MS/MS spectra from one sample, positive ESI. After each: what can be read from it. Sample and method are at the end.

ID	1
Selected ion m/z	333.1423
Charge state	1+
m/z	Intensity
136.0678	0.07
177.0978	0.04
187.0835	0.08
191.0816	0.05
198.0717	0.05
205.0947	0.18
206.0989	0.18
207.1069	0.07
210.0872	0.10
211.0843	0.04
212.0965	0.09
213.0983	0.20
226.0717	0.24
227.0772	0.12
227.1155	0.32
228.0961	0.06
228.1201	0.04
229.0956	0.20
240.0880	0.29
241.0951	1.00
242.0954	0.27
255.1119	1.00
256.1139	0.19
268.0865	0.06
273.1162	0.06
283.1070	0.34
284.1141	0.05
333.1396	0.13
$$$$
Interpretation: C17H21N2O5+; most likely C17H20N2O5 as [M+H]+. No structure assigned. It comes off at 3.7 min.
Annotated peaks: 283.1070 C16H15N2O3+ (CH6O2 lost); 255.1119 C15H15N2O2+ (C2H6O3 lost); 241.0951 C14H13N2O2+ (C3H8O3 lost); 240.0880 C11H14NO5+ (C6H7N lost); 229.0956 C13H13N2O2+; 226.0717 C10H12NO5+; 191.0816 C10H11N2O2+

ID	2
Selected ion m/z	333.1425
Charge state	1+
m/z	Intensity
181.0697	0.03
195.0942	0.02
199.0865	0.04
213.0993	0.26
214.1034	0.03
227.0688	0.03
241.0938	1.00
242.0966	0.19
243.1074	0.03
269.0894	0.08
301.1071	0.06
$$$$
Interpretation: C17H21N2O5+; most likely C17H20N2O5 as [M+H]+. No structure assigned. It comes off at 4.8 min.
Annotated peaks: 269.0894 C15H13N2O3+ (C2H8O2 lost); 199.0865 C12H11N2O+
Possible structures for C17H20N2O5 [M+H]+ (probability): COC(=O)C=C(Nc1cccc(N2CCCC2=O)c1C)C(=O)OC 6%; COC(=O)C=C(Nc1ccc(C)c(N2CCCC2=O)c1)C(=O)OC 5%; COC(=O)C1=C(C(C)=O)N2N=CC3=C(CCCC3)C2C1C(=O)OC 4%; COC(=O)C=C(Nc1cc(N2CCCC2=O)ccc1C)C(=O)OC 4%; something else 81%

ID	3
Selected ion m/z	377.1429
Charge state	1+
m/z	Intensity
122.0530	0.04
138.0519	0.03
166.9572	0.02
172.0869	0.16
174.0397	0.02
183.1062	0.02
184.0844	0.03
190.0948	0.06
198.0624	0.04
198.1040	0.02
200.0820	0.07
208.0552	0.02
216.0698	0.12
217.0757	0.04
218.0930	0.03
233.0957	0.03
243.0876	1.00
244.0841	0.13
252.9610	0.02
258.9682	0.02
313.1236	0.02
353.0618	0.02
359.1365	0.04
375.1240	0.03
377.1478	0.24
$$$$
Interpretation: Best structure, with high confidence: Riboflavin, Cc1cc2nc3c(=O)[nH]c(=O)nc-3n(CC(O)C(O)C(O)CO)c2cc1C (C17H20N4O6, [M+H]+). Class: Pteridines and derivatives. It comes off at 2.8 min.
Annotated peaks: 377.1478 C17H21N4O6+ (precursor); 200.0820 C11H10N3O+; 172.0869 C10H10N3+
Possible structures for C17H20N4O6 [M+H]+ (probability): Riboflavin, Cc1cc2nc3c(=O)[nH]c(=O)nc-3n(CC(O)C(O)C(O)CO)c2cc1C 91%; something else 9%

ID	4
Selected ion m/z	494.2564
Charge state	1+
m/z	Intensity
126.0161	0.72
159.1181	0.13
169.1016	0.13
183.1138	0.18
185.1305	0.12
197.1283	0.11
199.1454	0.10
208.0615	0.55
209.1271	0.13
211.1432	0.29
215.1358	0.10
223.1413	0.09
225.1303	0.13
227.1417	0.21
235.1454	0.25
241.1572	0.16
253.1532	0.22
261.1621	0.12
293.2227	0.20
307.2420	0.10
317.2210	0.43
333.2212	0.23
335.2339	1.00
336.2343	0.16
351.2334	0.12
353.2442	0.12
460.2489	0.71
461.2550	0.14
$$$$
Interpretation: Level 3: related to the [M+H-H2O]+ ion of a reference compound, CC(CCC(=O)NCCS(=O)(=O)O)C1CCC2C3C(O)CC4CC(=O)CCC4(C)C3CC(O)C12C, with -H2 (-2.0157 Da). Ion formula C26H40NO6S+. Treat the relationship as a lead only. It comes off at 4.0 min.
Annotated peaks: 353.2442 C24H33O2+; 335.2339 C24H31O+; 261.1621 C20H21+; 241.1572 C17H21O+; 227.1417 C16H19O+; 225.1303 C13H21OS+; 185.1305 C14H17+; 169.1016 C13H13+; 159.1181 C12H15+

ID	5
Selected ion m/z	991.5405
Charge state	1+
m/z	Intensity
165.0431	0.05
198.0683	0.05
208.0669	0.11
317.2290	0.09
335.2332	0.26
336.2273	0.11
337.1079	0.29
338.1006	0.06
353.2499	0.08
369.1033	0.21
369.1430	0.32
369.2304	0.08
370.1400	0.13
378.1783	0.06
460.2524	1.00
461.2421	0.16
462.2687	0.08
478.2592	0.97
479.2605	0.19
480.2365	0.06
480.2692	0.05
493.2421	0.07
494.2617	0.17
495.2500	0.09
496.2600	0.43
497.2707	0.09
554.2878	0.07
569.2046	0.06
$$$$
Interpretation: Composition C52H83N2O12S2+; not identified further. Class: Steroids and steroid derivatives. Another ion of the same compound would help confirm this. It comes off at 4.1 min.

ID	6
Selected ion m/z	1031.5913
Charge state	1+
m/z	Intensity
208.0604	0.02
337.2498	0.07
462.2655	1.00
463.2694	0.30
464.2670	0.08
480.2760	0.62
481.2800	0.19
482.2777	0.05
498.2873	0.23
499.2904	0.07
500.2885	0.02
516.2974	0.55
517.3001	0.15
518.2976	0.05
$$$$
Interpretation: Composition C52H91N2O14S2+; not identified further. Class: Steroids and steroid derivatives. It comes off at 4.2 min.

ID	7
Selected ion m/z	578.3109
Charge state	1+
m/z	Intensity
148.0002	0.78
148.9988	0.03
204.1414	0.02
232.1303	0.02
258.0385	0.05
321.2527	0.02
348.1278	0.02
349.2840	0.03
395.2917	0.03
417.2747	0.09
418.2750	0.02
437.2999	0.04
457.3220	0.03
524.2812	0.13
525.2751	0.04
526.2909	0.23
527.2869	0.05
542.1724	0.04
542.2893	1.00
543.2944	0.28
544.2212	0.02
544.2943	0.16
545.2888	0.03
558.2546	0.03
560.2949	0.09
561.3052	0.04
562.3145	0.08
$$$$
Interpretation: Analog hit: Taurodeoxycholic acid | CC(CCC(=O)NCCS(=O)(=O)O)C1CCC2C3CCC4CC(O)CCC4(C)C3CC(O)C12C | [M+Na]+ | delta +56.0262 | +C3H4O. Ion C29H49NNaO7S+, neutral C29H49NO7S. The scaffold is a hypothesis. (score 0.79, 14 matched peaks). It comes off at 4.9 min.
Annotated peaks: 148.0002 C5H3NNaO3+

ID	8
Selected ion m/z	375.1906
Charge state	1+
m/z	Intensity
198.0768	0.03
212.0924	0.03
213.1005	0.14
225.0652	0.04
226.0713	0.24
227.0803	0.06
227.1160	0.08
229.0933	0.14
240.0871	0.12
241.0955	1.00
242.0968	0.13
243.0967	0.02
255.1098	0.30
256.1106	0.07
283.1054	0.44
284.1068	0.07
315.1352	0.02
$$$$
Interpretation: C20H27N2O5+; most likely C20H26N2O5 as [M+H]+. No structure assigned. It comes off at 4.6 min.
Annotated peaks: 241.0955 C14H13N2O2+; 240.0871 C11H14NO5+; 227.1160 C14H15N2O+; 227.0803 C13H11N2O2+; 226.0713 C10H12NO5+; 213.1005 C13H13N2O+

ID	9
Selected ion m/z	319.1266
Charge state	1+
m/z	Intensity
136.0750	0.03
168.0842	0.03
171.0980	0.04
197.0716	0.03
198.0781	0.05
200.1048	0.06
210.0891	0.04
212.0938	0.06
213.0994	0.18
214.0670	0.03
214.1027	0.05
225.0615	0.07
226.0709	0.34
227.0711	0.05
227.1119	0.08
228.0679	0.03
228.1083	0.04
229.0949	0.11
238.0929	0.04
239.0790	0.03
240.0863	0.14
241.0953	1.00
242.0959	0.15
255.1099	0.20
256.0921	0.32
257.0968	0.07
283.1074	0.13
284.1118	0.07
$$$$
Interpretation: C16H19N2O5+; most likely C16H18N2O5 as [M+H]+. No structure assigned. It comes off at 3.3 min.
Annotated peaks: 283.1074 C16H15N2O3+ (2 H2O lost); 241.0953 C14H13N2O2+ (C2H6O3 lost); 240.0863 C11H14NO5+ (C5H5N lost); 229.0949 C13H13N2O2+ (C3H6O3 lost); 227.0711 C14H11O3+ (C2H8N2O2 lost); 226.0709 C10H12NO5+ (C6H7N lost)
Possible structures for C16H18N2O5 [M+H]+ (probability): C=CC1=C(C)C(O)(C=C2NC(=O)C(CCC(=O)O)=C2C)NC1=O 9%; C=CC1=C(C)C(=O)NC1(O)C=C1NC(=O)C(CCC(=O)O)=C1C 8%; C=CC1=C(C)C(=O)NC1=CC1(O)NC(=O)C(CCC(=O)O)=C1C 5%; something else 78%

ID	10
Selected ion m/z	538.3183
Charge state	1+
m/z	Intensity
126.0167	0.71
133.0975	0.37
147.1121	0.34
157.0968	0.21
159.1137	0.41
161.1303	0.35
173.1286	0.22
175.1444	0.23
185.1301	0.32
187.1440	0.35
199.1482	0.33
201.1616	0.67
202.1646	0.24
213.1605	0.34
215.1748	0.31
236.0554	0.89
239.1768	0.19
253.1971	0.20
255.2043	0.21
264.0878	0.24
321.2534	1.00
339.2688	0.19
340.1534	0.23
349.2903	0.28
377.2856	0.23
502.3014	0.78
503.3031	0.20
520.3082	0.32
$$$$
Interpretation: Composition C29H48NO6S+; not identified further. Class: Steroids and steroid derivatives. It comes off at 4.9 min.
Annotated peaks: 520.3082 C29H46NO5S+ (H2O lost); 502.3014 C29H44NO4S+ (2 H2O lost); 239.1768 C18H23+; 236.0554 C11H10NO5+; 201.1616 C15H21+; 199.1482 C15H19+

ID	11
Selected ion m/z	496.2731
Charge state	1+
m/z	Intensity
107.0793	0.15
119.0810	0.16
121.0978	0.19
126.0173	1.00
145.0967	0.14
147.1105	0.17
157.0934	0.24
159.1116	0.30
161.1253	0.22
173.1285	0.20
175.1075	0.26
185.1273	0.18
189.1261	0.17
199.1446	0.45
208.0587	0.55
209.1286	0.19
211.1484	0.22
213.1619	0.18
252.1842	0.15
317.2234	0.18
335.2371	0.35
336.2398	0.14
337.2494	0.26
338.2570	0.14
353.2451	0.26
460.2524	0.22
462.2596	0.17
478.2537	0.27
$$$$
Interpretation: Composition C26H42NO6S+; not identified further. Class: Steroids and steroid derivatives. It comes off at 3.9 min.
Annotated peaks: 460.2524 C26H38NO4S+ (2 H2O lost); 353.2451 C24H33O2+; 337.2494 C24H33O+; 317.2234 C24H29+; 213.1619 C16H21+; 211.1484 C16H19+; 208.0587 C10H10NO4+; 189.1261 C13H17O+; 126.0173 C5H4NO3+

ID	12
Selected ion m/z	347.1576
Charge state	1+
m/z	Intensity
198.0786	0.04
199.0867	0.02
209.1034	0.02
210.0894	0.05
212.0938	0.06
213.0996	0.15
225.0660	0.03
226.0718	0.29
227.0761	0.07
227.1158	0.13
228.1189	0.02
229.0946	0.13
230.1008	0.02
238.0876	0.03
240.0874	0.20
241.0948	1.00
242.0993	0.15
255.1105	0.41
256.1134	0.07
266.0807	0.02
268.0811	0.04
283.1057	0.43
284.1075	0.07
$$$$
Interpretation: C18H23N2O5+; most likely C18H22N2O5 as [M+H]+. No structure assigned. It comes off at 4.2 min.
Annotated peaks: 283.1057 C16H15N2O3+ (C2H8O2 lost); 255.1105 C15H15N2O2+ (C3H8O3 lost); 240.0874 C11H14NO5+; 227.1158 C14H15N2O+; 226.0718 C10H12NO5+; 210.0894 C14H12NO+

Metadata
Source given for the study: animalia
MS platform: maXis
Preparation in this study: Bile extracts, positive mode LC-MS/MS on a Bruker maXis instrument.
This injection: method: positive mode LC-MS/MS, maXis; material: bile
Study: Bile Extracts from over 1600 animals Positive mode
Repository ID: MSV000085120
